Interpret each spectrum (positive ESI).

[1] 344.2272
327.2004:100[C14H31O8+ (loss of NH3)] 89.0600:54[C4H9O2+ (*CCOCCO)] 133.0858:37[C6H13O3+ (*CCOCCOCCO)] 177.1116:11[C8H17O4+ (*CCOCCOCCOCCO)] 344.2262:10[C14H34NO8+ (precursor)] 283.1739:4
ID: heptaethylene glycol, OCCOCCOCCOCCOCCOCCOCCO; C14H30O8, [M+NH4]+. No standard was run. Retention 15.7 min.
Chance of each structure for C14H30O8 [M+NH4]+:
  94% heptaethylene glycol, OCCOCCOCCOCCOCCOCCOCCO
  6% other

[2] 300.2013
283.1744:100[C12H27O7+ (loss of NH3)] 89.0600:60[C4H9O2+ (*CCOCCO)] 133.0858:46[C6H13O3+ (*CCOCCOCCO)] 177.1118:14 300.2008:5[C12H30NO7+ (precursor)]
ID: Hexaethylene glycol, OCCOCCOCCOCCOCCOCCO; C12H26O7, [M+NH4]+. No standard was run. Retention 16.5 min.
Chance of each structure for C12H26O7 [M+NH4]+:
  94% Hexaethylene glycol, OCCOCCOCCOCCOCCOCCO
  6% other

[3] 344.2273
327.2005:100[C14H31O8+ (loss of NH3)] 89.0600:54[C4H9O2+ (*CCOCCO)] 133.0857:41[C6H13O3+ (*CCOCCOCCO)] 177.1119:10[C8H17O4+ (*CCOCCOCCOCCO)] 344.2282:10[C14H34NO8+ (precursor)]
ID: heptaethylene glycol, OCCOCCOCCOCCOCCOCCOCCO; C14H30O8, [M+NH4]+. No standard was run. Retention 16.7 min.
Chance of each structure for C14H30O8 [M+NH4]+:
  94% heptaethylene glycol, OCCOCCOCCOCCOCCOCCOCCO
  6% other

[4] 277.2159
277.2154:100[C18H29O2+ (precursor)] 179.1425:36[C12H19O+ (loss of C6H10O)] 135.1165:33[C10H15+] 121.1011:23[C9H13+] 93.0701:17[C7H9+] 107.0856:15[C8H11+] 99.0806:15[C6H11O+] 81.0702:14[C6H9+] 71.0859:14[C5H11+] 95.0857:12[C7H11+] 149.1322:11[C11H17+] 67.0547:8[C5H7+] 79.0545:7[C6H7+] 161.1320:6[C12H17+] 83.0859:5[C6H11+] 221.1535:5[C14H21O2+ (loss of C4H8)] 151.1112:5[C10H15O+] 109.1012:4[C8H13+]
ID: The ion is C18H29O2+. Retention 15.6 min.

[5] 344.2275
327.2005:100[C14H31O8+ (loss of NH3)] 89.0600:61[C4H9O2+ (*CCOCCO)] 133.0857:51[C6H13O3+ (*CCOCCOCCO)] 177.1118:14[C8H17O4+ (*CCOCCOCCOCCO)]
ID: heptaethylene glycol, OCCOCCOCCOCCOCCOCCOCCO; C14H30O8, [M+NH4]+. No standard was run. Likely class: Organooxygen compounds. Retention 15.8 min.
Chance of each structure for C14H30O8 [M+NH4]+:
  94% heptaethylene glycol, OCCOCCOCCOCCOCCOCCOCCO
  6% other

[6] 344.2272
327.2005:100[C14H31O8+ (loss of NH3)] 89.0600:55[C4H9O2+ (*CCOCCO)] 133.0857:44[C6H13O3+ (*CCOCCOCCO)] 177.1116:13[C8H17O4+ (*CCOCCOCCOCCO)] 344.2250:11[C14H34NO8+ (precursor)]
ID: heptaethylene glycol, OCCOCCOCCOCCOCCOCCOCCO; C14H30O8, [M+NH4]+. No standard was run. Retention 16.1 min.
Chance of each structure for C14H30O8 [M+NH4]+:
  94% heptaethylene glycol, OCCOCCOCCOCCOCCOCCOCCO
  6% other

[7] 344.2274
327.2006:100[C14H31O8+ (loss of NH3)] 89.0600:58[C4H9O2+ (*CCOCCO)] 133.0858:39[C6H13O3+ (*CCOCCOCCO)] 177.1119:13[C8H17O4+ (*CCOCCOCCOCCO)] 344.2270:8[C14H34NO8+ (precursor)]
ID: heptaethylene glycol, OCCOCCOCCOCCOCCOCCOCCO; C14H30O8, [M+NH4]+. No standard was run. Likely class: Organooxygen compounds. Retention 15.4 min.
Chance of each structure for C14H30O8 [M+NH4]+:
  94% heptaethylene glycol, OCCOCCOCCOCCOCCOCCOCCO
  6% other

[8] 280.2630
280.2628:100[C18H34NO+ (precursor)] 263.2362:65[C18H31O+ (loss of NH3)] 245.2258:50[C18H29+ (loss of H2O + NH3)] 95.0858:28[C7H11+] 81.0702:24[C6H9+] 149.0230:23 109.1012:23[C8H13+] 150.0264:21 83.0859:20[C6H11+] 69.0704:15[C5H9+] 97.1014:15[C7H13+] 123.1167:14[C9H15+] 57.0705:12[C4H9+] 133.1010:12[C10H13+] 121.1012:11[C9H13+] 67.0548:10[C5H7+] 165.1636:10[C12H21+] 114.0914:10[C6H12NO+]
ID: The ion is C18H34NO+. Retention 16.4 min.

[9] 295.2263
179.1426:100[C12H19O+] 277.2155:81[C18H29O2+ (loss of H2O)] 99.0806:26[C6H11O+] 135.1166:25[C10H15+] 121.1011:20[C9H13+] 71.0860:18[C5H11+] 81.0702:13[C6H9+] 93.0702:11[C7H9+] 95.0858:10[C7H11+] 107.0857:9[C8H11+] 149.1322:9[C11H17+] 161.1321:7[C12H17+] 151.1113:6[C10H15O+] 295.2279:6[C18H31O3+ (precursor)] 67.0545:5[C5H7+] 119.0856:4[C9H11+] 79.0546:4[C6H7+] 163.1115:4[C11H15O+]
ID: C18H31O3+; most likely C18H30O3 as [M+H]+. No structure assigned. Retention 15.6 min.

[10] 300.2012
283.1744:100[C12H27O7+ (loss of NH3)] 89.0600:63[C4H9O2+ (*CCOCCO)] 133.0857:42[C6H13O3+ (*CCOCCOCCO)] 177.1119:16
ID: Hexaethylene glycol, OCCOCCOCCOCCOCCOCCO; C12H26O7, [M+NH4]+. No standard was run. Retention 16.2 min.
Chance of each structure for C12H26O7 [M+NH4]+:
  93% Hexaethylene glycol, OCCOCCOCCOCCOCCOCCO
  7% other

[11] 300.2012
283.1743:100[C12H27O7+ (loss of NH3)] 89.0600:57[C4H9O2+ (*CCOCCO)] 133.0857:43[C6H13O3+ (*CCOCCOCCO)] 177.1118:14 68.0374:5
ID: Hexaethylene glycol, OCCOCCOCCOCCOCCOCCO; C12H26O7, [M+NH4]+. No standard was run. Likely class: Organooxygen compounds. Retention 16.0 min.
Chance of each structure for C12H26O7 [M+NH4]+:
  93% Hexaethylene glycol, OCCOCCOCCOCCOCCOCCO
  7% other

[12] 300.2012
283.1744:100[C12H27O7+ (loss of NH3)] 89.0600:60[C4H9O2+ (*CCOCCO)] 133.0856:39[C6H13O3+ (*CCOCCOCCO)] 177.1118:17
ID: Hexaethylene glycol, OCCOCCOCCOCCOCCOCCO; C12H26O7, [M+NH4]+. No standard was run. Retention 16.7 min.
Chance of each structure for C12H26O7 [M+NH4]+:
  94% Hexaethylene glycol, OCCOCCOCCOCCOCCOCCO
  6% other

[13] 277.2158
277.2155:100[C18H29O2+ (precursor)] 151.1114:37[C10H15O+] 93.0701:15[C7H9+] 67.0547:15[C5H7+] 81.0702:15[C6H9+] 95.0494:13[C6H7O+] 69.0704:12[C5H9+] 107.0855:12[C8H11+] 109.1012:11[C8H13+] 133.1009:10[C10H13+] 161.1320:9[C12H17+] 231.2102:9[C17H27+ (loss of CH2O2)] 147.1165:9[C11H15+] 79.0545:9[C6H7+] 95.0858:8[C7H11+] 135.1166:8[C10H15+] 81.0338:8[C5H5O+] 259.2053:7[C18H27O+ (loss of H2O)]
ID: The ion is C18H29O2+. Retention 15.8 min.

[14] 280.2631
280.2626:100[C18H34NO+ (precursor)] 263.2362:61[C18H31O+ (loss of NH3)] 245.2258:49[C18H29+ (loss of H2O + NH3)] 95.0857:28[C7H11+] 81.0703:26[C6H9+] 109.1012:21[C8H13+] 83.0858:18[C6H11+] 97.1014:16[C7H13+] 121.1013:12[C9H13+] 69.0703:12[C5H9+] 123.1167:12[C9H15+] 133.1010:11[C10H13+] 57.0705:11[C4H9+] 179.1793:11[C13H23+] 67.0547:10[C5H7+] 114.0914:10[C6H12NO+] 135.1166:9[C10H15+] 165.1635:9[C12H21+]
ID: The ion is C18H34NO+. Retention 15.8 min.

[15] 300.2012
283.1743:100[C12H27O7+ (loss of NH3)] 89.0599:55[C4H9O2+ (*CCOCCO)] 133.0856:40[C6H13O3+ (*CCOCCOCCO)] 165.9776:18 177.1120:16 283.1475:5
ID: Hexaethylene glycol, OCCOCCOCCOCCOCCOCCO; C12H26O7, [M+NH4]+. No standard was run. Retention 16.3 min.
Chance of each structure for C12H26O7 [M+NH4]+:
  92% Hexaethylene glycol, OCCOCCOCCOCCOCCOCCO
  8% other

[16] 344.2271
327.2006:100[C14H31O8+ (loss of NH3)] 89.0600:47[C4H9O2+ (*CCOCCO)] 133.0857:41[C6H13O3+ (*CCOCCOCCO)] 177.1116:11[C8H17O4+ (*CCOCCOCCOCCO)] 344.2274:8[C14H34NO8+ (precursor)]
ID: heptaethylene glycol, OCCOCCOCCOCCOCCOCCOCCO; C14H30O8, [M+NH4]+. No standard was run. Retention 16.3 min.
Chance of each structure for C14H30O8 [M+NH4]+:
  94% heptaethylene glycol, OCCOCCOCCOCCOCCOCCOCCO
  6% other

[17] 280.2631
280.2626:100[C18H34NO+ (precursor)] 263.2362:59[C18H31O+ (loss of NH3)] 245.2258:46[C18H29+ (loss of H2O + NH3)] 95.0857:27[C7H11+] 81.0702:23[C6H9+] 109.1012:21[C8H13+] 83.0859:16[C6H11+] 123.1167:14[C9H15+] 69.0703:12[C5H9+] 133.1010:12[C10H13+] 97.1014:11[C7H13+] 179.1788:11[C13H23+] 67.0546:10[C5H7+] 114.0914:9[C6H12NO+] 121.1009:9[C9H13+] 147.1165:9[C11H15+] 165.1630:9[C12H21+] 149.1324:9[C11H17+]
ID: The ion is C18H34NO+. Retention 15.9 min.

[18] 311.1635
135.0439:100[C8H7O2+] 161.0957:37[C11H13O+] 311.1646:23[C20H23O3+ (precursor)]
ID: The ion is C20H23O3+. Retention 15.4 min.

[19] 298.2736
298.2736:100[C18H36NO2+ (precursor)] 263.2363:57[C18H31O+ (loss of H2O + NH3)] 280.2627:53[C18H34NO+ (loss of H2O)] 245.2260:37[C18H29+ (loss of 2 H2O + NH3)] 97.1014:36[C7H13+] 83.0858:31[C6H11+] 69.0704:28[C5H9+] 95.0857:26[C7H11+] 81.0703:22[C6H9+] 281.2473:21[C18H33O2+ (loss of NH3)] 109.1011:19[C8H13+] 111.1166:16[C8H15+] 71.0860:15[C5H11+] 123.1167:14[C9H15+] 57.0704:13[C4H9+] 133.1011:12[C10H13+] 147.1165:12[C11H15+] 155.1430:12[C10H19O+]
ID: The ion is C18H36NO2+. Retention 16.4 min.
Chance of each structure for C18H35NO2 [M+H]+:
  13% CCCCCCCCCC(=O)CCCCCCCC(N)=O (in silico)
  3% 10-oxooctadecanamide, CCCCCCCCC(=O)CCCCCCCCC(N)=O
  84% other

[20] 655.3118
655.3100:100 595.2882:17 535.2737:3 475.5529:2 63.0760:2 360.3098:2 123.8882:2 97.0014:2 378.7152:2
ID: No annotation. Retention 15.5 min.

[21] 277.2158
277.2155:100[C18H29O2+ (precursor)] 93.0701:13[C7H9+] 107.0856:11[C8H11+] 135.1166:10[C10H15+] 151.1114:10[C10H15O+] 81.0702:10[C6H9+] 149.1322:9[C11H17+] 161.1321:9[C12H17+] 95.0857:7[C7H11+] 67.0547:7[C5H7+] 121.1011:7[C9H13+] 79.0546:7[C6H7+] 147.1166:7[C11H15+] 69.0704:7[C5H9+] 163.1478:6[C12H19+] 133.1009:5[C10H13+] 95.0494:5[C6H7O+] 105.0700:5[C8H9+]
ID: The ion is C18H29O2+. Retention 16.1 min.

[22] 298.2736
298.2733:100[C18H36NO2+ (precursor)] 141.1272:31[C9H17O+] 97.1014:26[C7H13+] 83.0858:22[C6H11+] 263.2361:20[C18H31O+ (loss of H2O + NH3)] 245.2258:19[C18H29+ (loss of 2 H2O + NH3)] 57.0705:15[C4H9+] 69.0703:15[C5H9+] 111.1168:15[C8H15+] 95.0857:13[C7H11+] 81.0702:12[C6H9+] 281.2472:12[C18H33O2+ (loss of NH3)] 253.2521:11[C17H33O+ (loss of CH3NO)] 71.0860:10[C5H11+] 123.1169:10[C9H15+] 109.1014:10[C8H13+] 280.2634:8[C18H34NO+ (loss of H2O)] 107.0856:7[C8H11+]
ID: The ion is C18H36NO2+. Retention 16.1 min.

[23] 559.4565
523.4343:100[C32H59O5+ (loss of 2 H2O)] 505.4230:96 253.2151:47[C16H29O2+] 235.2053:47[C16H27O+] 217.1947:39[C16H25+] 135.1165:31[C10H15+] 487.4143:28[C32H55O3+ (loss of H8O4)] 95.0857:23[C7H11+] 97.1013:22[C7H13+] 81.0702:20[C6H9+] 541.4440:20 121.1012:20[C9H13+] 271.2271:18[C16H31O3+] 109.1012:16[C8H13+] 83.0858:14[C6H11+] 123.1166:11[C9H15+] 67.0547:11[C5H7+] 111.1168:11[C8H15+]
ID: C32H63O7+; most likely C32H62O7 as [M+H]+. No structure assigned. Retention 15.5 min.
Chance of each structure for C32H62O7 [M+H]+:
  10% O=C(O)CCCCCCCCC(O)CCCCCCOC(=O)CCCCCCCCC(O)CCCCCCO
  6% O=C(O)CCCCCCCCC(CCCCCCO)OC(=O)CCCCCCCCC(O)CCCCCCO
  84% other

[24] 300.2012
283.1744:100[C12H27O7+ (loss of NH3)] 89.0600:53[C4H9O2+ (*CCOCCO)] 133.0858:40[C6H13O3+ (*CCOCCOCCO)] 177.1117:16 282.2777:4 276.8966:4
ID: Hexaethylene glycol, OCCOCCOCCOCCOCCOCCO; C12H26O7, [M+NH4]+. No standard was run. Retention 15.8 min.
Chance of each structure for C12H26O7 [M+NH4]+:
  93% Hexaethylene glycol, OCCOCCOCCOCCOCCOCCO
  7% other

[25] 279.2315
279.2310:100[C18H31O2+ (precursor)] 95.0857:81[C7H11+] 81.0702:71[C6H9+] 149.0230:46 67.0547:44[C5H7+] 109.1012:36[C8H13+] 137.1322:26[C10H17+] 123.1167:24[C9H15+] 209.1534:12[C13H21O2+ (loss of C5H10)] 173.1322:11 151.1480:11[C11H19+] 135.1167:10[C10H15+] 57.0704:10[C4H9+] 261.2207:8[C18H29O+ (loss of H2O)] 195.1376:7[C12H19O2+ (loss of C6H12)] 69.0702:7[C5H9+] 149.1323:6[C11H17+] 121.1009:6[C9H13+]
ID: The ion is C18H31O2+. Likely class: Fatty Acyls. Retention 15.5 min.

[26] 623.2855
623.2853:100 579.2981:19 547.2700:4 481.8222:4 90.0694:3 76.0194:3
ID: Unknown. Retention 16.3 min.

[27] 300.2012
283.1743:100[C12H27O7+ (loss of NH3)] 89.0600:58[C4H9O2+ (*CCOCCO)] 133.0856:45[C6H13O3+ (*CCOCCOCCO)] 177.1117:16 195.1223:4[C8H19O5+ (*OCCOCCOCCOCCO)]
ID: Hexaethylene glycol, OCCOCCOCCOCCOCCOCCO; C12H26O7, [M+NH4]+. No standard was run. Retention 15.6 min.
Chance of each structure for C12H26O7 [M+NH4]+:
  93% Hexaethylene glycol, OCCOCCOCCOCCOCCOCCO
  7% other

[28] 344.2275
327.2006:100[C14H31O8+ (loss of NH3)] 89.0600:53[C4H9O2+ (*CCOCCO)] 133.0857:47[C6H13O3+ (*CCOCCOCCO)] 344.2270:10[C14H34NO8+ (precursor)] 177.1115:9[C8H17O4+ (*CCOCCOCCOCCO)]
ID: heptaethylene glycol, OCCOCCOCCOCCOCCOCCOCCO; C14H30O8, [M+NH4]+. No standard was run. Retention 16.5 min.
Chance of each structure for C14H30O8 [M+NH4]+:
  94% heptaethylene glycol, OCCOCCOCCOCCOCCOCCOCCO
  6% other

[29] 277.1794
137.0595:100[C8H9O2+] 277.1793:38[C17H25O3+ (precursor)] 249.1843:15[C16H25O2+ (loss of CO)] 111.0441:15[C6H7O2+] 231.1737:15[C16H23O+ (loss of CH2O2)] 203.1791:9[C15H23+ (loss of C2H2O3)] 135.1166:6[C10H15+] 161.0958:6[C11H13O+] 81.0702:6[C6H9+] 121.1012:5[C9H13+] 147.1166:4[C11H15+] 175.1113:4[C12H15O+] 95.0858:4[C7H11+] 149.0960:4[C10H13O+]
ID: The ion is C17H25O3+. Retention 16.0 min.

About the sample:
Species: Solanum asperum
Instrument: Q Exactive Plus
Preparation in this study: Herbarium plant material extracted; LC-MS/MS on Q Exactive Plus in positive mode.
Study design: Herbarium leaf specimens from 15 Solanum species were profiled by untargeted LC-MS/MS. The design is a survey of species chemistry, with no treatment groups.
Method: positive mode, Q Exactive Plus
Material: herbarium plant specimen
Data set: RFA Herbarium Solanum samples 2018
